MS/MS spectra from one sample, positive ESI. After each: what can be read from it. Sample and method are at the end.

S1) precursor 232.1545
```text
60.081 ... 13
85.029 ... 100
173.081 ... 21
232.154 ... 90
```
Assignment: C11H22NO4, seen as [M]+: CAR 4:0. Retention time: 4.2 min. Energy setting: 30.
Peaks: 60.081: C3H10N+ (C8H12O4 lost); 85.029: C4H5O2+ (C7H17NO2 lost); 173.081: C8H13O4+ (C3H9N lost); 232.154: precursor

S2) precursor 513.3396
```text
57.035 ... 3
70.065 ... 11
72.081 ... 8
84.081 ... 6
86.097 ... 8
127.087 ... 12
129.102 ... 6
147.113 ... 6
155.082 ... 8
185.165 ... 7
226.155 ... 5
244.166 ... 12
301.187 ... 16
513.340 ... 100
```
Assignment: Likely formula C24H44N6O6 ([M+H]+, ion C24H45N6O6+). Class: Polypeptides. Retention time: 4.2 min. Energy setting: 30.
Peaks: 70.065: C4H8N+; 72.081: C4H10N+; 84.081: C5H10N+; 86.097: C5H12N+; 127.087: C6H11N2O+; 129.102: C6H13N2O+; 147.113: C6H15N2O2+; 155.082: C7H11N2O2+; 185.165: C10H21N2O+; 226.155: C11H20N3O2+; 244.166: C11H22N3O3+; 301.187: C13H25N4O4+; 513.340: precursor

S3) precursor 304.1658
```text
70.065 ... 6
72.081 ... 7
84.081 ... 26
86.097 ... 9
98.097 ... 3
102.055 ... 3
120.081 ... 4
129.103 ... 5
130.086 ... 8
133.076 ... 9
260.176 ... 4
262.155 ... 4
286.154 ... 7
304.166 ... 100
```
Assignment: Tentative composition C16H22N3O3+. Retention time: 4.0 min. Energy setting: 30.
Peaks: 70.065: C4H8N+; 72.081: C4H10N+; 84.081: C5H10N+; 86.097: C5H12N+; 98.097: C6H12N+; 102.055: C4H8NO2+; 120.081: C8H10N+ (C8H12N2O3 lost); 129.103: C6H13N2O+ (C10H9NO2 lost); 130.086: C6H12NO2+ (C10H10N2O lost); 133.076: C8H9N2+ (C8H13NO3 lost); 260.176: C15H22N3O+ (CO2 lost); 262.155: C14H20N3O2+ (C2H2O lost); 286.154: C16H20N3O2+ (H2O lost); 304.166: precursor

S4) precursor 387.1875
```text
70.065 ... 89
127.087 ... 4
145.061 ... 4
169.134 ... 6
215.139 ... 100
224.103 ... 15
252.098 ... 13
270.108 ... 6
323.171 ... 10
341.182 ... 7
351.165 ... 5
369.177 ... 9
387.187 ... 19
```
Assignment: Likely formula C16H26N4O7 ([M+H]+, ion C16H27N4O7+). Class: Polypeptides. Retention time: 4.1 min. Energy setting: 30.
Peaks: 70.065: C4H8N+; 127.087: C6H11N2O+; 145.061: C5H9N2O3+; 169.134: C9H17N2O+; 215.139: C10H19N2O3+ (C6H8N2O4 lost); 224.103: C10H14N3O3+ (C6H13NO4 lost); 252.098: C11H14N3O4+ (C5H13NO3 lost); 270.108: C11H16N3O5+ (C5H11NO2 lost); 323.171: C15H23N4O4+ (CH2O2 + H2O lost); 341.182: C15H25N4O5+ (CH2O2 lost); 369.177: C16H25N4O6+ (H2O lost); 387.187: precursor
Ranked candidates for C16H26N4O7 [M+H]+: CC(C)C(NC(=O)C1CCCN1C(=O)CNC(=O)C(N)CC(=O)O)C(=O)O (in silico) (0.19); not listed (0.81)

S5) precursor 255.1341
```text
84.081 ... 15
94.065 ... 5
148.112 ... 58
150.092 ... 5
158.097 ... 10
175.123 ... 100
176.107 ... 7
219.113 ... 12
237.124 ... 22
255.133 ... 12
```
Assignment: Ion formula C12H19N2O4+; adduct and structure open. Retention time: 4.1 min. Energy setting: 30.
Peaks: 84.081: C5H10N+ (C7H9NO4 lost); 94.065: C6H8N+ (C6H11NO4 lost); 148.112: C10H14N+ (C2H5NO4 lost); 150.092: C9H12NO+ (C3H7NO3 lost); 158.097: C11H12N+ (CH7NO4 lost); 175.123: C11H15N2+ (CH4O4 lost); 176.107: C11H14NO+ (CH5NO3 lost); 219.113: C12H15N2O2+ (2 H2O lost); 237.124: C12H17N2O3+ (H2O lost); 255.133: precursor

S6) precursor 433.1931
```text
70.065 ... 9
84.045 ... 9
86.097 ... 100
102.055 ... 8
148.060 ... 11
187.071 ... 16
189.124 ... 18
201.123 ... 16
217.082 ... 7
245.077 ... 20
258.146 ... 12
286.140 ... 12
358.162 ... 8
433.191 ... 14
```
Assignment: Likely formula C17H28N4O9 ([M+H]+, ion C17H29N4O9+). Class: Polypeptides. Retention time: 4.1 min. Energy setting: 30.
Peaks: 70.065: C4H8N+; 84.045: C4H6NO+; 86.097: C5H12N+; 102.055: C4H8NO2+; 148.060: C5H10NO4+; 187.071: C7H11N2O4+; 189.124: C8H17N2O3+; 201.123: C9H17N2O3+; 217.082: C8H13N2O5+; 245.077: C9H13N2O6+ (C8H16N2O3 lost); 258.146: C11H20N3O4+ (C6H9NO5 lost); 286.140: C12H20N3O5+ (C5H9NO4 lost); 358.162: C15H24N3O7+ (C2H5NO2 lost); 433.191: precursor

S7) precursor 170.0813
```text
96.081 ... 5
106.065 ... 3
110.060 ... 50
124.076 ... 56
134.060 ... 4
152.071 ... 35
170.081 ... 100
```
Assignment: Ion formula C8H12NO3+; adduct and structure open. Retention time: 4.1 min. Energy setting: 30.
Peaks: 96.081: C6H10N+ (C2H2O3 lost); 106.065: C7H8N+ (CH2O2 + H2O lost); 110.060: C6H8NO+ (C2H4O2 lost); 124.076: C7H10NO+ (CH2O2 lost); 134.060: C8H8NO+ (2 H2O lost); 152.071: C8H10NO2+ (H2O lost); 170.081: precursor

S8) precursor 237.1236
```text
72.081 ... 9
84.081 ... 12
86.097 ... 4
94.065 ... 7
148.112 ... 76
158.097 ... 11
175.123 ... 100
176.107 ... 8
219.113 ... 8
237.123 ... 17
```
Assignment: Ion formula C12H17N2O3+; adduct and structure open. Retention time: 4.1 min. Energy setting: 30.
Peaks: 72.081: C4H10N+ (C8H7NO3 lost); 84.081: C5H10N+ (C7H7NO3 lost); 86.097: C5H12N+ (C7H5NO3 lost); 94.065: C6H8N+ (C6H9NO3 lost); 148.112: C10H14N+ (C2H3NO3 lost); 158.097: C11H12N+ (CH5NO3 lost); 175.123: C11H15N2+ (CH2O3 lost); 176.107: C11H14NO+ (CH3NO2 lost); 219.113: C12H15N2O2+ (H2O lost); 237.123: precursor

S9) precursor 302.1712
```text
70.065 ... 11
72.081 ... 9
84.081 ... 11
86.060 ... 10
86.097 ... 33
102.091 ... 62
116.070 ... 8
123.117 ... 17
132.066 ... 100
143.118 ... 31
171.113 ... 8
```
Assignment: Ion formula C13H24N3O5+; adduct and structure open. Class: Carboxylic acids and derivatives. May be an in-source fragment. Retention time: 4.2 min. Energy setting: 30.
Peaks: 70.065: C4H8N+; 72.081: C4H10N+; 84.081: C5H10N+; 86.060: C4H8NO+; 86.097: C5H12N+; 102.091: C5H12NO+; 116.070: C5H10NO2+ (C8H14N2O3 lost); 123.117: C9H15+ (C4H9N3O5 lost); 132.066: C5H10NO3+ (C8H14N2O2 lost); 143.118: C7H15N2O+ (C6H9NO4 lost); 171.113: C8H15N2O2+ (C5H9NO3 lost)

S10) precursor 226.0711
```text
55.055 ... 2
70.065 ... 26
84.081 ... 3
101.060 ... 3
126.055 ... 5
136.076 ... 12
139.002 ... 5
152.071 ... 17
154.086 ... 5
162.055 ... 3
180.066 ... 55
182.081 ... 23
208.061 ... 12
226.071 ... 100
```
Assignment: Likely formula C10H11NO5 ([M+H]+, ion C10H12NO5+). Retention time: 4.2 min. Energy setting: 30.
Peaks: 55.055: C4H7+ (C6H5NO5 lost); 70.065: C4H8N+ (C6H4O5 lost); 101.060: C5H9O2+ (C5H3NO3 lost); 126.055: C6H8NO2+ (C4H4O3 lost); 136.076: C8H10NO+ (C2H2O4 lost); 152.071: C8H10NO2+ (C2H2O3 lost); 154.086: C8H12NO2+ (C2O3 lost); 162.055: C9H8NO2+ (CH2O2 + H2O lost); 180.066: C9H10NO3+ (CH2O2 lost); 182.081: C9H12NO3+ (CO2 lost); 208.061: C10H10NO4+ (H2O lost); 226.071: precursor

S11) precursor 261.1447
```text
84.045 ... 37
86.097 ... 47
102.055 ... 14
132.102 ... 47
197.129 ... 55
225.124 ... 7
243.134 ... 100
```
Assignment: Likely formula C11H20N2O5 ([M+H]+, ion C11H21N2O5+). Class: Carboxylic acids and derivatives. Retention time: 4.0 min. Energy setting: 30.
Peaks: 84.045: C4H6NO+ (C7H15NO4 lost); 86.097: C5H12N+ (C6H9NO5 lost); 102.055: C4H8NO2+ (C7H13NO3 lost); 132.102: C6H14NO2+ (C5H7NO3 lost); 197.129: C10H17N2O2+ (CH2O2 + H2O lost); 225.124: C11H17N2O3+ (2 H2O lost); 243.134: C11H19N2O4+ (H2O lost)
Ranked candidates for C11H20N2O5 [M+H]+: glutamylisoleucine, CCC(C)C(NC(=O)C(N)CCC(=O)O)C(=O)O (0.43); Glu-Leu, CC(C)CC(NC(=O)C(N)CCC(=O)O)C(=O)O (0.03); gamma-Glu-Ile, CCC(C)C(NC(=O)CCC(N)C(=O)O)C(=O)O (0.03); not listed (0.51)

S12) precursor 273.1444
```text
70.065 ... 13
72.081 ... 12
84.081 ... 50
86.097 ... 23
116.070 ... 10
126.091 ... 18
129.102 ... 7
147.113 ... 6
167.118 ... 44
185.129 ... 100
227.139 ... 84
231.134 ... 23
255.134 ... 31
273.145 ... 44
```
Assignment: Likely formula C12H20N2O5 ([M+H]+, ion C12H21N2O5+). Class: Carboxylic acids and derivatives. Retention time: 4.0 min. Energy setting: 30.
Peaks: 70.065: C4H8N+; 72.081: C4H10N+; 84.081: C5H10N+ (C7H11NO5 lost); 86.097: C5H12N+ (C7H9NO5 lost); 116.070: C5H10NO2+ (C7H11NO3 lost); 126.091: C7H12NO+ (C5H9NO4 lost); 129.102: C6H13N2O+ (C6H8O4 lost); 147.113: C6H15N2O2+ (C6H6O3 lost); 167.118: C9H15N2O+ (C3H6O4 lost); 185.129: C9H17N2O2+ (C3H4O3 lost); 227.139: C11H19N2O3+ (CH2O2 lost); 231.134: C10H19N2O4+ (C2H2O lost); 255.134: C12H19N2O4+ (H2O lost); 273.145: precursor
Ranked candidates for C12H20N2O5 [M+H]+: 2-acetamido-6-(4-hydroxy-2-oxopyrrolidin-1-yl)hexanoic acid, CC(=O)NC(CCCCN1CC(O)CC1=O)C(=O)O (0.50); not listed (0.50)

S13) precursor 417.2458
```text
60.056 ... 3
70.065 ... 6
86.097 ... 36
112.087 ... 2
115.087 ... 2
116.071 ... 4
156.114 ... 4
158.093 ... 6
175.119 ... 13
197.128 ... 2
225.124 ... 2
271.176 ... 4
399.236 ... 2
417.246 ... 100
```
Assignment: Likely formula C17H32N6O6 ([M+H]+, ion C17H33N6O6+). Class: Polypeptides. Retention time: 4.2 min. Energy setting: 30.
Peaks: 70.065: C4H8N+; 86.097: C5H12N+; 112.087: C5H10N3+; 115.087: C5H11N2O+; 116.071: C5H10NO2+; 156.114: C7H14N3O+; 158.093: C6H12N3O2+; 175.119: C6H15N4O2+; 197.128: C10H17N2O2+; 225.124: C11H17N2O3+ (C6H16N4O3 lost); 271.176: C12H23N4O3+ (C5H10N2O3 lost); 399.236: C17H31N6O5+ (H2O lost); 417.246: precursor

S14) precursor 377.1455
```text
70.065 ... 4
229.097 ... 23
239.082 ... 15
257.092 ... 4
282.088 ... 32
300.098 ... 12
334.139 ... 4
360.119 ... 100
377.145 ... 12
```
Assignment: Ion formula C17H21N4O6+; adduct and structure open. Retention time: 4.1 min. Energy setting: 30.
Peaks: 70.065: C4H8N+; 229.097: C13H13N2O2+ (C4H8N2O4 lost); 239.082: C14H11N2O2+ (C3H10N2O4 lost); 257.092: C14H13N2O3+ (C3H8N2O3 lost); 282.088: C15H12N3O3+ (C2H9NO3 lost); 300.098: C15H14N3O4+ (C2H7NO2 lost); 334.139: C16H20N3O5+ (HNCO lost); 360.119: C17H18N3O6+ (NH3 lost); 377.145: precursor

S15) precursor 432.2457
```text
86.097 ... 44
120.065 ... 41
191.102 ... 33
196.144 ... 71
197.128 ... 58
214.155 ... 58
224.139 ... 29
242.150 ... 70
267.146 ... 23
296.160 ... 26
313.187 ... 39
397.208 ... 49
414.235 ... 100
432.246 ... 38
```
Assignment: Likely formula C18H33N5O7 ([M+H]+, ion C18H34N5O7+). Retention time: 4.1 min. Energy setting: 30.
Peaks: 86.097: C5H12N+; 120.065: C4H10NO3+; 191.102: C7H15N2O4+; 196.144: C10H18N3O+; 197.128: C10H17N2O2+; 214.155: C10H20N3O2+; 224.139: C11H18N3O2+; 242.150: C11H20N3O3+ (C7H14N2O4 lost); 267.146: C12H19N4O3+ (C6H15NO4 lost); 296.160: C14H22N3O4+ (C4H12N2O3 lost); 313.187: C14H25N4O4+ (C4H9NO3 lost); 397.208: C18H29N4O6+ (H2O + NH3 lost); 414.235: C18H32N5O6+ (H2O lost); 432.246: precursor
Ranked candidates for C18H33N5O7 [M+H]+: CC(C)CC(NC(=O)C(N)CCC(N)=O)C(=O)NC(C)C(=O)NC(C(=O)O)C(C)O (in silico) (0.13); CCC(C)C(NC(=O)C(N)CCC(N)=O)C(=O)NC(C)C(=O)NC(C(=O)O)C(C)O (in silico) (0.04); not listed (0.83)

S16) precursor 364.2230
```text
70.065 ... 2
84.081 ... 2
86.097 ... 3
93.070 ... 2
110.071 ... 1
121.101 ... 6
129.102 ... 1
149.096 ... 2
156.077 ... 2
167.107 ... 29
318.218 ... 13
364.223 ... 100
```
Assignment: Tentative composition C19H30N3O4+. Retention time: 4.2 min. Energy setting: 30.
Peaks: 70.065: C4H8N+; 84.081: C5H10N+; 86.097: C5H12N+; 93.070: C7H9+; 110.071: C5H8N3+; 121.101: C9H13+; 129.102: C6H13N2O+; 149.096: C10H13O+; 156.077: C6H10N3O2+; 167.107: C10H15O2+ (C9H15N3O2 lost); 318.218: C18H28N3O2+ (CH2O2 lost); 364.223: precursor

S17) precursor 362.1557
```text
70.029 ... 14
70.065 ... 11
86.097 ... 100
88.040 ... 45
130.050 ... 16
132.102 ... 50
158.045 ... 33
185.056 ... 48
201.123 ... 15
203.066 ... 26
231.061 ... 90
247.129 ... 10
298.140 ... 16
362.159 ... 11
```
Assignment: Likely formula C14H23N3O8 ([M+H]+, ion C14H24N3O8+). Retention time: 4.2 min. Energy setting: 30.
Peaks: 70.029: C3H4NO+; 70.065: C4H8N+; 86.097: C5H12N+; 88.040: C3H6NO2+; 130.050: C5H8NO3+; 132.102: C6H14NO2+; 158.045: C6H8NO4+; 185.056: C7H9N2O4+ (C7H15NO4 lost); 201.123: C9H17N2O3+ (C5H7NO5 lost); 203.066: C7H11N2O5+ (C7H13NO3 lost); 231.061: C8H11N2O6+ (C6H13NO2 lost); 247.129: C10H19N2O5+ (C4H5NO3 lost); 298.140: C13H20N3O5+ (CH2O2 + H2O lost); 362.159: precursor
Ranked candidates for C14H23N3O8 [M+H]+: Asp-Asp-Ile, CCC(C)C(NC(=O)C(CC(=O)O)NC(=O)C(N)CC(=O)O)C(=O)O (0.12); Asp-Asp-Leu, CC(C)CC(NC(=O)C(CC(=O)O)NC(=O)C(N)CC(=O)O)C(=O)O (0.11); not listed (0.77)

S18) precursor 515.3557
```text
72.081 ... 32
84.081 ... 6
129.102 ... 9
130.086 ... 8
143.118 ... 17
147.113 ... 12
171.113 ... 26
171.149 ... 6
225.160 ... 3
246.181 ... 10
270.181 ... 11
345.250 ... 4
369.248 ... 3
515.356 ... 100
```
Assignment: Likely formula C24H46N6O6 ([M+H]+, ion C24H47N6O6+). Class: Polypeptides. Retention time: 4.1 min. Energy setting: 30.
Peaks: 72.081: C4H10N+; 84.081: C5H10N+; 129.102: C6H13N2O+; 130.086: C6H12NO2+; 143.118: C7H15N2O+; 147.113: C6H15N2O2+; 171.113: C8H15N2O2+; 171.149: C9H19N2O+; 225.160: C12H21N2O2+; 246.181: C11H24N3O3+; 270.181: C13H24N3O3+; 345.250: C16H33N4O4+ (C8H14N2O2 lost); 515.356: precursor
Ranked candidates for C24H46N6O6 [M+H]+: CC(N)C(=O)NC(C(=O)NC(C(=O)NC(C(=O)NC(CCCCN)C(=O)O)C(C)C)C(C)C)C(C)C (in silico) (0.18); not listed (0.82)

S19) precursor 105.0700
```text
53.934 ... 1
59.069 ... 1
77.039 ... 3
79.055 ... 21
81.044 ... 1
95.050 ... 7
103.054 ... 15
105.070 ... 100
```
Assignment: Ion formula C8H9+; adduct and structure open. May be an in-source fragment. Retention time: 4.1 min. Energy setting: 30.
Peaks: 77.039: C6H5+ (C2H4 lost); 79.055: C6H7+ (C2H2 lost); 105.070: precursor

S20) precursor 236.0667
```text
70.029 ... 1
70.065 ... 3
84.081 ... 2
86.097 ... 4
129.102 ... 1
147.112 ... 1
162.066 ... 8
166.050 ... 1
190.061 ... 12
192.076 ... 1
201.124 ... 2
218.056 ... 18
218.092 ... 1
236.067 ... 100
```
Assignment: Ion formula C10H10N3O4+; adduct and structure open. May be an in-source fragment. Retention time: 4.0 min. Energy setting: 30.
Peaks: 70.029: C3H4NO+ (C7H6N2O3 lost); 162.066: C8H8N3O+ (C2H2O3 lost); 166.050: C8H8NO3+ (C2H2N2O lost); 190.061: C9H8N3O2+ (CH2O2 lost); 192.076: C9H10N3O2+ (CO2 lost); 218.056: C10H8N3O3+ (H2O lost); 236.067: precursor

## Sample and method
Instrument: Thermo Q Exactive Orbitrap
Preparation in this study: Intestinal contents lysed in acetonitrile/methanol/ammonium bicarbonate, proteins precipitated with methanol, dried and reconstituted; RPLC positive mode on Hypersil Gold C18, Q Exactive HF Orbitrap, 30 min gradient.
Run type: pooled QC
Sample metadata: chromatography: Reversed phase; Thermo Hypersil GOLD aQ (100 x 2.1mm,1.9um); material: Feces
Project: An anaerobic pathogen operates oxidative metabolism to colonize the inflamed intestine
